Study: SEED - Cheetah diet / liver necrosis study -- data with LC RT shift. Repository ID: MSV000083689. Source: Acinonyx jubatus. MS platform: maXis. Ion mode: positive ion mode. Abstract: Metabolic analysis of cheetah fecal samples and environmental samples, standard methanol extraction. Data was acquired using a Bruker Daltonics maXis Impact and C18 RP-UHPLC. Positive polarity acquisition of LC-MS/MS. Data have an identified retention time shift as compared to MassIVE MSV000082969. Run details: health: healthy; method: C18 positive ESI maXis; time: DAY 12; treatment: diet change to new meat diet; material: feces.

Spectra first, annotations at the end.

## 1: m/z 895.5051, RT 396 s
169.049 100 (C8H9O4+) | 109.028 62 (C6H5O2+) | 229.070 51 (C10H13O6+) | 289.091 43 (C12H17O8+) | 127.039 40 (C6H7O3+) | 439.356 19 (C30H47O2+) | 457.369 18 (C30H49O3+) | 187.061 17 (C8H11O5+) | 421.348 12 (C30H45O+) | 139.039 9 (C7H7O3+)
## 2: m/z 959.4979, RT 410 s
959.498 100 (C49H76NaO17+ (precursor)) | 169.047 6 (C6H10NaO4+) | 157.050 3 (C7H9O4+) | 109.026 3 (C4H6NaO2+)
## 3: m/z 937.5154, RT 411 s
169.050 100 (C8H9O4+) | 109.028 60 (C6H5O2+) | 229.073 35 | 289.091 22 (C12H17O8+) | 127.039 21 (C6H7O3+) | 230.076 13 | 157.051 13 (C7H9O4+) | 97.027 7 | 139.040 6 | 170.052 6
## 4: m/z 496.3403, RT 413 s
184.074 100 (C5H15NO4P+) | 104.107 22 (C5H14NO+) | 496.335 15 (C24H51NO7P+ (precursor)) | 125.000 9 (C2H6O4P+) | 86.096 6 (C5H12N+) | 185.078 5 | 478.326 5 | 313.274 3 | 258.111 3
## 5: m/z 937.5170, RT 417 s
169.050 100 (C8H9O4+) | 109.029 47 (C6H5O2+) | 331.102 27 (C14H19O9+) | 170.053 10 | 127.039 8 (C6H7O3+) | 211.060 8 (C10H11O5+) | 439.356 7 (C30H47O2+) | 457.366 7 | 271.082 7 (C12H15O7+) | 139.040 7 (C7H7O3+)
## 6: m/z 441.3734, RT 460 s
163.148 100 (C12H19+) | 95.085 87 (C7H11+) | 203.179 86 (C15H23+) | 161.132 85 (C12H17+) | 229.195 81 (C17H25+) | 135.117 79 (C10H15+) | 133.101 71 (C10H13+) | 149.133 70 (C11H17+) | 175.149 69 (C13H19+) | 121.101 68 (C9H13+)
## 7: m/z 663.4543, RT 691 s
495.267 100 (C30H40O4P+) | 551.329 48 (C34H48O4P+) | 439.204 29 (C26H32O4P+) | 607.393 28 (C38H56O4P+) | 496.269 27 | 552.334 21 | 608.397 12 | 440.208 10 | 663.454 9 (C42H64O4P+ (precursor)) | 383.142 8 (C22H24O4P+)
## 8: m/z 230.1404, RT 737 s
230.140 100 (C12H16N5+ (precursor)) | 124.087 88 (C6H10N3+) | 148.087 42 (C8H10N3+) | 149.083 25 (C7H9N4+) | 107.060 22 (C6H7N2+) | 189.113 10 (C10H13N4+) | 128.962 8 | 118.967 8 | 150.956 3 | 117.959 3

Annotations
1 (895.5051): Ion formula C47H75O16+; adduct and structure open. Class: Prenol lipids.
2 (959.4979): Ion C49H76NaO17+, likely [M+Na]+ of C49H76O17; structure open. Another ion of the same compound would help confirm this.
3 (937.5154): Ion formula C49H77O17+; adduct and structure open. Class: Prenol lipids.
4 (496.3403): LPC 16:0, C24H50NO7P, [M+H]+; lysophosphatidylcholine by its class-specific fragments.
5 (937.5170): Ion formula C49H77O17+; adduct and structure open. Class: Prenol lipids.
6 (441.3734): [M+H]+, C30H48O2, CC1(C)C=CC2(C)CCC3(C)C(=CCC4C5(C)CCC(O)C(C)(CO)C5CCC43C)C2C1, Soyaspongenol C [level 2]. Compound class: Prenol lipids.
7 (663.4543): Level 2: Tris(2,4-di-tert-butylphenyl)phosphate | C42H63O4P | [M+H]+ | CC(C)(C)c1ccc(OP(=O)(Oc2ccc(C(C)(C)C)cc2C(C)(C)C)Oc2ccc(C(C)(C)C)cc2C(C)(C)C)c(C(C)(C)C)c1. Compound class: Organic acids and derivatives > Organic phosphoric acids and derivatives.
8 (230.1404): Ion formula C12H16N5+; adduct and structure open. Class: Diazines.
